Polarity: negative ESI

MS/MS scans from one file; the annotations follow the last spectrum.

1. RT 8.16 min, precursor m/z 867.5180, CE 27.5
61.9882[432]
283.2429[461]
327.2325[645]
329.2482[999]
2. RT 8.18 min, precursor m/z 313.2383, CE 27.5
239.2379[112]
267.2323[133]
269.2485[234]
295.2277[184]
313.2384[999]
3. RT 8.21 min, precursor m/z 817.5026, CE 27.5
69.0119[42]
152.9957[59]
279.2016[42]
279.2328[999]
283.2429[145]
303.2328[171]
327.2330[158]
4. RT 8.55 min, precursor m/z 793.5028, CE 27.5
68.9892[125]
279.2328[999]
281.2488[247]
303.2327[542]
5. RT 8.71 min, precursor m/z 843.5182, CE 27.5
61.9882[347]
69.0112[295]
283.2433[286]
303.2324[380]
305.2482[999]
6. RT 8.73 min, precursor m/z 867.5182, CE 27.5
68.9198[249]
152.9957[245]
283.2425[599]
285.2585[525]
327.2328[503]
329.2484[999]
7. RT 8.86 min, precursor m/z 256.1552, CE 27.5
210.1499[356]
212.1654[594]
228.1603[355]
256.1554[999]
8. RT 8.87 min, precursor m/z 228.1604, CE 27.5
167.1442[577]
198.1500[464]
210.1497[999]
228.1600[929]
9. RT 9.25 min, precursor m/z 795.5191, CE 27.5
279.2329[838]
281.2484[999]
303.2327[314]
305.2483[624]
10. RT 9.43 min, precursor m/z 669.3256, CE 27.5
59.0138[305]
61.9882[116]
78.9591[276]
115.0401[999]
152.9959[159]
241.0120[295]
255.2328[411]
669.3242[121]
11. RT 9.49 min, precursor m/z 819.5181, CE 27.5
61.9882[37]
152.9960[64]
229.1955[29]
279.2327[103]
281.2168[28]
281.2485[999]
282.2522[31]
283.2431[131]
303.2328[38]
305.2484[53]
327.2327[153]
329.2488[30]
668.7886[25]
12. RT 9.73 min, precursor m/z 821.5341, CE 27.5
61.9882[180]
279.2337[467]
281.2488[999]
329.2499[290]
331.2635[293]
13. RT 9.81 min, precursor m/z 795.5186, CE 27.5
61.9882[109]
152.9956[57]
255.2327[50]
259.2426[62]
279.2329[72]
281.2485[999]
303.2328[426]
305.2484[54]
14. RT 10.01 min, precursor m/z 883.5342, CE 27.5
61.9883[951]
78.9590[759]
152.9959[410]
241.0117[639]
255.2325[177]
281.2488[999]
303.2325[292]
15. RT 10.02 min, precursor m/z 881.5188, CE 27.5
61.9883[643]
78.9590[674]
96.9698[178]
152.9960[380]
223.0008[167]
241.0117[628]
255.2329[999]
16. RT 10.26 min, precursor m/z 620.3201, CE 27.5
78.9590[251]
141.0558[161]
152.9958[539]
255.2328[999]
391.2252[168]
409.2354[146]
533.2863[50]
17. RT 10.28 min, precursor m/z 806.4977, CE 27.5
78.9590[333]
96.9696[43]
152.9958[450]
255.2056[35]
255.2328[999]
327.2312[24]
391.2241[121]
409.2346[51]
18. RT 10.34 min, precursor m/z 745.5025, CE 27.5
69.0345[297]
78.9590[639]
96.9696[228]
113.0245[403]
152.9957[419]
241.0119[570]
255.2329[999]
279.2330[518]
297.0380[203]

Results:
1 (867.5180): Composition C50H76O10P-; not identified further. Class: Glycerophospholipids. (p = 0.99).
Fragment ions: 283.2429 = C21H31-; 327.2325 = C22H31O2-; 329.2482 = C22H33O2-
2 (313.2383): Composition C18H33O4-; not identified further.
Fragment ions: 239.2379 = C16H31O- (C2H2O3 lost); 267.2323 = C17H31O2- (CH2O2 lost); 269.2485 = C17H33O2- (CO2 lost); 295.2277 = C18H31O3- (H2O lost); 313.2384 = C18H33O4- precursor
3 (817.5026): C46H74O10P-; most likely C46H75O10P as [M-H]-. No structure assigned. Class: Glycerophospholipids.
Fragment ions: 279.2328 = C18H31O2-; 283.2429 = C21H31-; 303.2328 = C20H31O2-; 327.2330 = C22H31O2-
4 (793.5028): C44H74O10P-; most likely C44H75O10P as [M-H]-. No structure assigned. Class: Glycerophospholipids. (p = 0.98).
Fragment ions: 279.2328 = C18H31O2-; 281.2488 = C18H33O2-; 303.2327 = C20H31O2-
5 (843.5182): Composition C48H76O10P-; not identified further. Class: Glycerophospholipids.
Fragment ions: 283.2433 = C21H31-; 303.2324 = C20H31O2-; 305.2482 = C20H33O2-
6 (867.5182): Head-group and chain ions give phosphatidylglycerol (or its isomer BMP): PG 22:5_22:6, C50H77O10P, [M-H]-.
Fragment ions: 283.2425 = C21H31-; 285.2585 = C21H33-; 327.2328 = C22H31O2-; 329.2484 = C22H33O2-
7 (256.1552): Composition C13H22NO4-; not identified further.
Fragment ions: 210.1499 = C12H20NO2- (CH2O2 lost); 212.1654 = C12H22NO2- (CO2 lost); 228.1603 = C12H22NO3- (CO lost); 256.1554 = C13H22NO4- precursor
8 (228.1604): C12H22NO3-; most likely C12H23NO3 as [M-H]-. No structure assigned. (p = 0.91).
Fragment ions: 167.1442 = C11H19O- (CH3NO2 lost); 198.1500 = C11H20NO2- (CH2O lost); 210.1497 = C12H20NO2- (H2O lost); 228.1600 = C12H22NO3- precursor
9 (795.5191): Tentative composition C44H76O10P-.
Fragment ions: 279.2329 = C18H31O2-; 281.2484 = C18H33O2-; 303.2327 = C20H31O2-; 305.2483 = C20H33O2-
10 (669.3256): Composition C30H54O14P-; not identified further. Class: Glycerophospholipids.
Fragment ions: 59.0138 = C2H3O2-; 78.9591 = O3P-; 115.0401 = C5H7O3-; 241.0120 = C6H10O8P-; 669.3242 = C30H54O14P- precursor
11 (819.5181): [M-H]- of PG 18:1_22:6, C46H77O10P (rule-based lipid annotation).
Fragment ions: 279.2327 = C18H31O2-; 281.2485 = C18H33O2-; 283.2431 = C21H31-; 305.2484 = C20H33O2-; 327.2327 = C22H31O2-
12 (821.5341): Composition C46H78O10P-; not identified further. Class: Glycerophospholipids. (p = 1.00).
Fragment ions: 279.2337 = C18H31O2-; 281.2488 = C18H33O2-; 331.2635 = C22H35O2-
13 (795.5186): phosphatidylglycerol (or its isomer BMP); PG 18:1_20:4; C44H77O10P; [M-H]-. Double-bond positions are not determined.
Fragment ions: 259.2426 = C19H31-; 279.2329 = C18H31O2-; 281.2485 = C18H33O2-; 303.2328 = C20H31O2-; 305.2484 = C20H33O2-
14 (883.5342): Fragments are those of a phosphatidylinositol. Mass fits PI 18:1_20:4, C47H81O13P, as [M-H]-.
Fragment ions: 78.9590 = O3P-; 241.0117 = C6H10O8P-; 281.2488 = C18H33O2-; 303.2325 = C20H31O2-
15 (881.5188): Composition C47H78O13P-; not identified further. Class: Glycerophospholipids. (p = 0.99).
Fragment ions: 78.9590 = O3P-; 96.9698 = H2O4P-; 223.0008 = C6H8O7P-; 241.0117 = C6H10O8P-
16 (620.3201): Formula only (level 4): C29H52NO11P, [M-H]-.
Fragment ions: 78.9590 = O3P-; 141.0558 = C7H9O3-; 391.2252 = C19H36O6P-; 409.2354 = C19H38O7P-
17 (806.4977): [M-H]- of PS 38:6, C44H74NO10P. (p = 0.96).
Fragment ions: 78.9590 = O3P-; 96.9696 = H2O4P-; 391.2241 = C19H36O6P-
18 (745.5025): Fragments are those of a phosphatidylglycerol (or its isomer BMP). Mass fits PG 16:0_18:2, C40H75O10P, as [M-H]-.
Fragment ions: 69.0345 = C4H5O-; 78.9590 = O3P-; 96.9696 = H2O4P-; 113.0245 = C5H5O3-; 241.0119 = C6H10O8P-; 279.2330 = C18H31O2-; 297.0380 = C9H14O9P-
